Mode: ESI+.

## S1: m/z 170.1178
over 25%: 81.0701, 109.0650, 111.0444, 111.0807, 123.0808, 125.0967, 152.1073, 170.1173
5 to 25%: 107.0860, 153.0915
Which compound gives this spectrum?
Fragments: 152.1073 C9H14NO+, 123.0808 C8H11O+, 111.0807 C7H11O+, 111.0444 C6H7O2+, 109.0650 C7H9O+, 81.0701 C6H9+. The ion is C9H16NO2+. Estimated probability 1.00. Retention time: 2.2 min.

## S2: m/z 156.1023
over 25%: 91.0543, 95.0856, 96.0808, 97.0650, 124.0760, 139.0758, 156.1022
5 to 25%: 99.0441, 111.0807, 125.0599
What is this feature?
Likely formula C8H13NO2 ([M+H]+, ion C8H14NO2+). Estimated probability 0.81. Retention time: 2.2 min.

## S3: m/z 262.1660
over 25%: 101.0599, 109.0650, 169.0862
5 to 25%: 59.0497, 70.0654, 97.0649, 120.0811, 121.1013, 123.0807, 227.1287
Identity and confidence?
Fragment formulas: 169.0862 C9H13O3+, 123.0807 C8H11O+, 109.0650 C7H9O+, 101.0599 C5H9O2+. Likely formula C12H20O5 ([M+NH4]+, ion C12H24NO5+). Estimated probability 0.95. Retention time: 2.3 min.

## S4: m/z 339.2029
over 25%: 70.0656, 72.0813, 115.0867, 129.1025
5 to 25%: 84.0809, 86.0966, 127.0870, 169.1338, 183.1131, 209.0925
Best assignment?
Likely formula C16H26N4O4 ([M+H]+, ion C16H27N4O4+). Estimated probability 0.95. Retention time: 2.3 min.

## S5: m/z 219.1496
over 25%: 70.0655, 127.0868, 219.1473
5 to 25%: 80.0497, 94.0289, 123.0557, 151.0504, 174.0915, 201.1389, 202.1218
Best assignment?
Unknown. Retention time: 2.3 min.

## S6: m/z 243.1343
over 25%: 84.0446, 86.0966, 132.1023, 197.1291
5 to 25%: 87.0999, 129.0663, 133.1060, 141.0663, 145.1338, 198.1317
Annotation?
Assigned ions: 86.0966 C5H12N+, 84.0446 C4H6NO+. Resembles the [M+H]+ spectrum of Pyroglutamylvaline (CC(C)C(NC(=O)C1CCC(=O)N1)C(=O)O, m/z 229.1183); the precursor differs by +CH2. Formula C11H18N2O4, [M+H]+. Suggests one more CH2 (methylated form or homolog). The scaffold is a hypothesis. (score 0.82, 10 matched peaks). Retention time: 2.3 min.

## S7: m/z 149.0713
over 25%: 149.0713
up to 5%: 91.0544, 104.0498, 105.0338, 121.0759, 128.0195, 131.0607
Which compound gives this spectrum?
Fragments: 131.0607 C8H7N2+, 121.0759 C7H9N2+, 105.0338 C7H5O+, 104.0498 C7H6N+, 91.0544 C7H7+. Likely formula C8H8N2O ([M+H]+, ion C8H9N2O+). Estimated probability 0.89. Retention time: 2.3 min.

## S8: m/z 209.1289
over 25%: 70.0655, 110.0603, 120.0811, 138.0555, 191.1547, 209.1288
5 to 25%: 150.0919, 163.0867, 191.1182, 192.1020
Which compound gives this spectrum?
Assigned ions: 138.0555 C7H8NO2+, 120.0811 C8H10N+, 110.0603 C6H8NO+, 70.0655 C4H8N+. The ion is C11H17N2O2+. Estimated probability 1.00. Retention time: 2.3 min.

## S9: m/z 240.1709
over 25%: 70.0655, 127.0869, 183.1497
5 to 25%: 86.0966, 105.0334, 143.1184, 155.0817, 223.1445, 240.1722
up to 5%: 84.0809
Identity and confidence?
Fragments: 223.1445 C12H19N2O2+, 183.1497 C10H19N2O+, 155.0817 C7H11N2O2+, 143.1184 C7H15N2O+, 127.0869 C6H11N2O+, 70.0655 C4H8N+. The ion is C12H22N3O2+. Estimated probability 0.99. Retention time: 2.3 min.

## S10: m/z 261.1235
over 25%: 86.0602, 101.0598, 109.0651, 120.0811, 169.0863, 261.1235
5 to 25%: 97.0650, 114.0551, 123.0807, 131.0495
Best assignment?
Assigned ions: 169.0863 C9H13O3+, 120.0811 C8H10N+, 109.0651 C7H9O+, 101.0598 C5H9O2+, 97.0650 C6H9O+, 86.0602 C4H8NO+. The ion is C14H17N2O3+. Estimated probability 1.00. Retention time: 2.3 min.

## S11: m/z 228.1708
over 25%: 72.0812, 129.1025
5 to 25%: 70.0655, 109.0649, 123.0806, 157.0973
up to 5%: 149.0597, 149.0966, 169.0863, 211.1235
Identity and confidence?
Fragment formulas: 157.0973 C7H13N2O2+, 129.1025 C6H13N2O+, 123.0806 C8H11O+, 109.0649 C7H9O+, 72.0812 C4H10N+, 70.0655 C4H8N+. Ion formula probably C11H22N3O2+. Estimated probability 0.76. Retention time: 2.3 min.

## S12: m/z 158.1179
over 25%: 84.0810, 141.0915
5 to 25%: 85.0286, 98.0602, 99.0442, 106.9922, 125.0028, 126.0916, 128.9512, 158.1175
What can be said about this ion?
Main product ions: 141.0915 C8H13O2+, 99.0442 C5H7O2+, 84.0810 C5H10N+. The ion is C8H16NO2+. Estimated probability 0.99. Retention time: 2.4 min.

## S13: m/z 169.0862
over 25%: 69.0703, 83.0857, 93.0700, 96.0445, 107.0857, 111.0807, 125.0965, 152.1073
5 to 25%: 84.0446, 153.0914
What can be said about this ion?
Fragments: 125.0965 C8H13O+, 111.0807 C7H11O+, 107.0857 C8H11+, 93.0700 C7H9+, 83.0857 C6H11+, 69.0703 C5H9+. The ion is C9H13O3+. Estimated probability 0.99. Retention time: 2.4 min.

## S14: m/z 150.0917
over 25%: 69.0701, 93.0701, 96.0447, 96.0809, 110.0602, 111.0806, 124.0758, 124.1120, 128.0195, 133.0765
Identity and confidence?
Peaks explained: 96.0447 C5H6NO+, 93.0701 C7H9+, 69.0701 C5H9+. The ion is C9H12NO+. Estimated probability 0.93. Retention time: 2.4 min.

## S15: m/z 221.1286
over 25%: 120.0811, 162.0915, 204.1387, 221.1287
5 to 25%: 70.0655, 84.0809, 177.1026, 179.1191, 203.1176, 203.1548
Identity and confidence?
Main product ions: 203.1176 C12H15N2O+, 162.0915 C10H12NO+, 120.0811 C8H10N+, 70.0655 C4H8N+. Likely formula C12H16N2O2 ([M+H]+, ion C12H17N2O2+). Estimated probability 0.95. Retention time: 2.4 min.

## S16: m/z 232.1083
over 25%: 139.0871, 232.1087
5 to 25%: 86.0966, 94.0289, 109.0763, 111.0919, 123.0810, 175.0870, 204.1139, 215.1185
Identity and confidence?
Likely formula C12H13N3O2 ([M+H]+, ion C12H14N3O2+). Estimated probability 0.96. Retention time: 2.4 min.

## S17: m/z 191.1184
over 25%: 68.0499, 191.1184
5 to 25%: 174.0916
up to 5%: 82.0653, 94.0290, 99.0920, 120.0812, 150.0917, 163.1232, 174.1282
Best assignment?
Fragments: 174.0916 C11H12NO+, 163.1232 C10H15N2+, 120.0812 C8H10N+, 94.0290 C5H4NO+, 82.0653 C5H8N+, 68.0499 C4H6N+. The ion is C11H15N2O+. Estimated probability 0.97. Retention time: 2.5 min.

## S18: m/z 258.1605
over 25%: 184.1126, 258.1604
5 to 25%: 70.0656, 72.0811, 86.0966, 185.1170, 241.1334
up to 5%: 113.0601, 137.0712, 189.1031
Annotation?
Ion formula probably C15H20N3O+. Estimated probability 0.55. Retention time: 2.5 min.

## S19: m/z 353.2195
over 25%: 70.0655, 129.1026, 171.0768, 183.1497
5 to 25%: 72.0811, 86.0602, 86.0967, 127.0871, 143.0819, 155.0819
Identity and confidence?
Assigned ions: 183.1497 C10H19N2O+, 171.0768 C7H11N2O3+, 70.0655 C4H8N+. Likely formula C17H28N4O4 ([M+H]+, ion C17H29N4O4+). Estimated probability 0.99. Retention time: 2.5 min.

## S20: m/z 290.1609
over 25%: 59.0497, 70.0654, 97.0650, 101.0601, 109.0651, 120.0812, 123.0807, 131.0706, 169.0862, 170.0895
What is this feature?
Assigned ions: 169.0862 C9H13O3+, 131.0706 C6H11O3+. The ion is C13H24NO6+. Estimated probability 0.91. Retention time: 2.5 min.

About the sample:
Organism: Homo sapiens
Acquired on: Q Exactive
This injection: material: tooth crown (enamel and dentin); method: C18 LC-MS/MS positive mode DDA, Q Exactive; treatment: hydrogen peroxide bleaching
Study: phase 3 300 human teeth samples
Tags: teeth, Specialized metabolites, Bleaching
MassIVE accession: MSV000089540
